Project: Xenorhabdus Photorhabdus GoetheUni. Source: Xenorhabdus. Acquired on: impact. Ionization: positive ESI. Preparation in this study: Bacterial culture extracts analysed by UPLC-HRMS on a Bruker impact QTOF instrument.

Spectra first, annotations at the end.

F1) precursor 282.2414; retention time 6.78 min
strong (>30%): 96.079 [C6H10N+] 122.095 [C8H12N+]
medium (5-30%): 98.095 [C6H12N+] 112.074 [C6H10NO+] 123.098 154.122 [C9H16NO+] 282.242 [precursor]
weak (<5%): 95.084 105.068 [C8H9+] 108.079 110.095 120.079 248.200 250.216 [C16H28NO+]
F2) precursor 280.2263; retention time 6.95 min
strong (>30%): 122.059 [C7H8NO+] 244.206 [C17H26N+]
medium (5-30%): 95.084 [C7H11+] 96.079 [C6H10N+] 106.063 [C7H8N+] 117.056 118.064 [C8H8N+] 120.079 [C8H10N+] 122.095 [C8H12N+] 130.064 [C9H8N+] 132.079 [C9H10N+] 245.209 262.216 [C17H28NO+] 280.226 [precursor]
F3) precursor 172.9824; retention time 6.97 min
strong (>30%): 101.015 [C3H5N2S+] 117.976 [C3H4NS2+] 144.988 [C4H5N2S2+] 172.983 [precursor]
medium (5-30%): 100.949 [C3HS2+] 111.000 [C4H3N2S+] 113.015 [C4H5N2S+] 129.010 [C4H5N2OS+] 129.068 140.001 143.955 [C4H2NOS2+] 144.957 146.984 155.956
F4) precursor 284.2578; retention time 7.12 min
strong (>30%): 95.084 [C7H11+] 96.079 [C6H10N+] 234.221 [C16H28N+] 252.231 [C16H30NO+]
medium (5-30%): 97.083 98.095 [C6H12N+] 108.079 [C7H10N+] 109.100 [C8H13+] 122.095 [C8H12N+] 124.110 [C8H14N+] 125.094 [C8H13O+] 235.207 270.243 [C16H32NO2+] 282.242
F5) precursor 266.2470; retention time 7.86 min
strong (>30%): 124.111 [C8H14N+] 248.237 [C17H30N+] 249.221 [C17H29O+]
medium (5-30%): 95.084 [C7H11+] 96.079 [C6H10N+] 110.095 [C7H12N+] 122.095 [C8H12N+] 125.114 134.096 [C9H12N+] 137.095 [C9H13O+] 235.205 [C16H27O+] 250.251 252.232 [C16H30NO+] 266.247 [precursor]
F6) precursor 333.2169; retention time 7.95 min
strong (>30%): 105.068 [C8H9+] 184.133 [C10H18NO2+]
medium (5-30%): 106.072 156.137 [C9H18NO+] 185.136 212.128 [C11H18NO3+] 287.212 [C18H27N2O+] 315.206 [C19H27N2O2+]
weak (<5%): 96.078 [C6H10N+] 103.052 122.096 127.111 [C8H15O+] 213.132 288.213
F7) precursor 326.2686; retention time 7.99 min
strong (>30%): 96.079 [C6H10N+]
medium (5-30%): 95.084 [C7H11+] 107.083 [C8H11+] 122.095 [C8H12N+] 128.105 [C7H14NO+] 163.148 [C12H19+] 235.205 [C16H27O+] 247.205 [C17H27O+] 248.208 249.219 [C17H29O+] 276.230 [C18H30NO+] 294.242 [C18H32NO2+] 296.258 [C18H34NO2+] 326.268 [precursor]
F8) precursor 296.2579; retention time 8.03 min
strong (>30%): 95.083 [C7H11+] 96.079 [C6H10N+] 98.094 [C6H12N+] 124.111 [C8H14N+] 134.095 [C9H12N+] 260.238 [C18H30N+] 278.247 [C18H32NO+] 296.258 [precursor]
medium (5-30%): 121.100 [C9H13+] 122.095 [C8H12N+] 221.189 [C15H25O+] 235.204 [C16H27O+] 261.222 279.251
F9) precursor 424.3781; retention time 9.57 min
strong (>30%): 124.110 [C8H14N+] 192.175 [C13H22N+] 234.222 [C16H28N+] 252.232 [C16H30NO+] 296.258 [C18H34NO2+] 386.340 424.378 [precursor]
medium (5-30%): 135.103 260.203 260.237 368.332 404.351 405.355 422.362
F10) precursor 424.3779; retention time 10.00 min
strong (>30%): 124.111 [C8H14N+] 234.221 [C16H28N+] 252.232 [C16H30NO+] 296.258 [C18H34NO2+] 424.378 [precursor]
medium (5-30%): 110.095 [C7H12N+] 122.095 [C8H12N+] 150.127 [C10H16N+] 235.225 253.236 260.237 278.247 [C18H32NO+] 297.261 406.367 [C26H48NO2+]
F11) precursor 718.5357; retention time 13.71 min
strong (>30%): 577.518 [C37H69O4+] 578.522
medium (5-30%): 95.083 [C7H11+] 226.952 239.236 [C16H31O+] 308.293 [C20H38NO+] 579.524
weak (<5%): 97.100 109.100 [C8H13+] 119.084 [C9H11+] 158.964 265.253 339.288 363.249
F12) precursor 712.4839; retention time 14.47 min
strong (>30%): 120.965 164.008 575.502 [C35H68NaO4+] 647.557 712.487 [precursor]
medium (5-30%): 119.084 [C9H11+] 549.486 550.491 571.470 [C35H64NaO4+] 572.472 576.506 648.562 669.444 [C35H67NaO8P+] 670.448

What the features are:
F1 (282.2414): Ion formula C17H32NO2+; adduct and structure open.
F2 (280.2263): Ion C17H30NO2+, likely [M+H]+ of C17H29NO2; structure open.
F3 (172.9824): Best ion formula, uncertain: C5H5N2OS2+.
F4 (284.2578): Ion C17H34NO2+, likely [M+H]+ of C17H33NO2; structure open.
F5 (266.2470): Ion formula C17H32NO+; adduct and structure open.
F6 (333.2169): Ion C19H29N2O3+, likely [M+H]+ of C19H28N2O3; structure open.
F7 (326.2686): Ion C19H36NO3+, likely [M+H]+ of C19H35NO3; structure open.
F8 (296.2579): Ion formula C18H34NO2+; adduct and structure open.
F9 (424.3781): Best ion formula, uncertain: C26H50NO3+.
F10 (424.3779): Ion formula C26H50NO3+; adduct and structure open.
F11 (718.5357): Level 3: PE 34:1 | C39H76NO8P | [M+H]+.
F12 (712.4839): Ion C37H72NNaO8P+, likely [M+Na]+ of C37H72NO8P; structure open.
